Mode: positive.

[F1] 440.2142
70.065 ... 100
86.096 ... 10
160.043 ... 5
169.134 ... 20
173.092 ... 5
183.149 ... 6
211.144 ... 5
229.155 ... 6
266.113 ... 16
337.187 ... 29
C19H30N5O7+; most likely C19H29N5O7 as [M+H]+. No structure assigned. RT 489 s.
Possible structures for C19H29N5O7 [M+H]+ (probability): CC(C)C(NC(=O)C1CCCN1C(=O)CNC(=O)C1CCC(=O)N1)C(=O)NCC(=O)O (in silico) (22%); something else (78%)
Assigned peaks: m/z 337.187 C16H25N4O4+; m/z 266.113 C12H16N3O4+; m/z 229.155 C11H21N2O3+; m/z 211.144 C11H19N2O2+; m/z 183.149 C10H19N2O+; m/z 173.092 C7H13N2O3+; m/z 169.134 C9H17N2O+; m/z 86.096 C5H12N+; m/z 70.065 C4H8N+

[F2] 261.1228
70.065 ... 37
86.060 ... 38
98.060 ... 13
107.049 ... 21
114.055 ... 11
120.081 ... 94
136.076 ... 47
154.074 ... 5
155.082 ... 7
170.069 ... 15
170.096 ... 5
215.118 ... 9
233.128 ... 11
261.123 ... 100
Ion formula C14H17N2O3+; adduct and structure open. Class: Carboxylic acids and derivatives. RT 484 s.
Assigned peaks: m/z 261.123 C14H17N2O3+ (precursor); m/z 233.128 C13H17N2O2+ (CO lost); m/z 215.118 C13H15N2O+ (CH2O2 lost); m/z 170.096 C12H12N+ (C2H5NO3 lost); m/z 170.069 C7H10N2O3+•; m/z 155.082 C7H11N2O2+; m/z 136.076 C8H10NO+; m/z 120.081 C8H10N+; m/z 114.055 C5H8NO2+; m/z 107.049 C7H7O+; m/z 98.060 C5H8NO+; m/z 86.060 C4H8NO+; m/z 70.065 C4H8N+

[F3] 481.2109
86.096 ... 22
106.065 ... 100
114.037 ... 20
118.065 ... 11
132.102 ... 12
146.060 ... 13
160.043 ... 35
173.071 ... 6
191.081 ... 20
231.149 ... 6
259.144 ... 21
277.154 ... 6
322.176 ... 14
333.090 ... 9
C22H33N4O6S+; most likely C22H32N4O6S as [M+H]+. No structure assigned. RT 497 s.
Possible structures (probability): CC(C)CC(NC(=O)C(NC(=O)C(N)c1ccccc1)C1NC(C(=O)O)C(C)(C)S1)C(=O)O as [M+H]+ (in silico) (14%); Pivampicillin, CC(C)(C)C(=O)OCOC(=O)C1N2C(=O)C(NC(=O)C(N)c3ccccc3)C2SC1(C)C as [M+NH4]+ (5%); something else (81%)
Assigned peaks: m/z 333.090 C16H17N2O4S+; m/z 322.176 C16H24N3O4+; m/z 277.154 C15H21N2O3+; m/z 259.144 C15H19N2O2+; m/z 231.149 C14H19N2O+; m/z 191.081 C10H11N2O2+; m/z 173.071 C10H9N2O+; m/z 160.043 C6H10NO2S+; m/z 146.060 C9H8NO+; m/z 132.102 C6H14NO2+; m/z 118.065 C8H8N+; m/z 114.037 C5H8NS+; m/z 106.065 C7H8N+; m/z 86.096 C5H12N+

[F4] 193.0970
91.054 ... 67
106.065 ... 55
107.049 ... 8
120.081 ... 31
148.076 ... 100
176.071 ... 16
Ion formula C10H13N2O2+; adduct and structure open. Class: Carboxylic acids and derivatives. RT 492 s.
Assigned peaks: m/z 176.071 C10H10NO2+ (NH3 lost); m/z 148.076 C9H10NO+ (CH3NO lost); m/z 120.081 C8H10N+ (C2H3NO2 lost); m/z 107.049 C7H7O+ (C3H6N2O lost); m/z 106.065 C7H8N+ (C3H5NO2 lost); m/z 91.054 C7H7+

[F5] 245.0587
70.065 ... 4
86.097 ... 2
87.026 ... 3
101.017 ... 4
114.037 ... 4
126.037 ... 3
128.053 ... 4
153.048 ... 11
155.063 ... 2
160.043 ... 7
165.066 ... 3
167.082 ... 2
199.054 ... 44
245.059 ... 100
Ion formula C9H13N2O4S+; adduct and structure open. Class: Carboxylic acids and derivatives. RT 488 s.
Assigned peaks: m/z 245.059 C9H13N2O4S+ (precursor); m/z 199.054 C8H11N2O2S+ (CH2O2 lost); m/z 167.082 C8H11N2O2+ (CH2O2S lost); m/z 165.066 C8H9N2O2+ (CH4O2S lost); m/z 160.043 C6H10NO2S+ (C3H3NO2 lost); m/z 155.063 C7H11N2S+ (C2H2O4 lost); m/z 153.048 C7H9N2S+ (C2H4O4 lost); m/z 128.053 C6H10NS+; m/z 126.037 C6H8NS+; m/z 114.037 C5H8NS+; m/z 101.017 C3H5N2S+; m/z 87.026 C4H7S+; m/z 70.065 C4H8N+

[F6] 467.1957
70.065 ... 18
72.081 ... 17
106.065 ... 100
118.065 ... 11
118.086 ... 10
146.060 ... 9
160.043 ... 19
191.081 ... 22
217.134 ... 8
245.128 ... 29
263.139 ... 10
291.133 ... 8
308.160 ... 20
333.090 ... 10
C21H31N4O6S+; most likely C21H30N4O6S as [M+H]+. No structure assigned. RT 486 s.
Possible structures for C21H30N4O6S [M+H]+ (probability): CC(C)C(NC(=O)C(NC(=O)C(N)c1ccccc1)C1NC(C(=O)O)C(C)(C)S1)C(=O)O (in silico) (22%); something else (78%)
Assigned peaks: m/z 333.090 C16H17N2O4S+; m/z 308.160 C15H22N3O4+; m/z 291.133 C15H19N2O4+; m/z 263.139 C14H19N2O3+; m/z 245.128 C14H17N2O2+; m/z 217.134 C13H17N2O+; m/z 191.081 C10H11N2O2+; m/z 160.043 C6H10NO2S+; m/z 146.060 C9H8NO+; m/z 118.086 C5H12NO2+; m/z 118.065 C8H8N+; m/z 106.065 C7H8N+; m/z 72.081 C4H10N+; m/z 70.065 C4H8N+

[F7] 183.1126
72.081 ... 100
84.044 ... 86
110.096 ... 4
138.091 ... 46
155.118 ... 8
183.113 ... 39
Ion formula C9H15N2O2+; adduct and structure open. Class: Carboxylic acids and derivatives. Possibly formed in the source. RT 484 s.
Assigned peaks: m/z 183.113 C9H15N2O2+ (precursor); m/z 155.118 C8H15N2O+ (CO lost); m/z 138.091 C8H12NO+ (CH3NO lost); m/z 110.096 C7H12N+ (C2H3NO2 lost); m/z 84.044 C4H6NO+ (C5H9NO lost); m/z 72.081 C4H10N+

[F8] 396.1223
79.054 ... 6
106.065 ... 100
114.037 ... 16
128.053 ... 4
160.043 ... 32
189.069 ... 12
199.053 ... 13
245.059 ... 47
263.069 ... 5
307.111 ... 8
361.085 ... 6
C17H22N3O6S+; most likely C17H21N3O6S as [M+H]+. No structure assigned. Class: Carboxylic acids and derivatives. RT 487 s.
Possible structures for C17H21N3O6S [M+H]+ (probability): CC1(C)SC(C(NC(=O)C(N)c2ccccc2)C(=O)O)N(C=O)C1C(=O)O (18%); CC1(C)SC(C(NC(=O)C(NC=O)c2ccccc2)C(=O)O)NC1C(=O)O (in silico) (6%); something else (76%)
Assigned peaks: m/z 361.085 C17H17N2O5S+ (H2O + NH3 lost); m/z 307.111 C15H19N2O3S+ (C2H3NO3 lost); m/z 263.069 C9H15N2O5S+; m/z 245.059 C9H13N2O4S+; m/z 160.043 C6H10NO2S+; m/z 128.053 C6H10NS+; m/z 114.037 C5H8NS+; m/z 106.065 C7H8N+; m/z 79.054 C6H7+

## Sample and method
Organism or sample type: Penicillium
Acquired on: Q Exactive
Study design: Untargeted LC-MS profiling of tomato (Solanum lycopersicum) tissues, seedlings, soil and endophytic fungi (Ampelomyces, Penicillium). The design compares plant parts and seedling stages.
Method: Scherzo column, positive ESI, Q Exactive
Extract: methanol-water (1:1)
Material: fungal Filtrate
Data set: Tomato Endophyte Positive Mode
Tags: Tomato, Endophyte
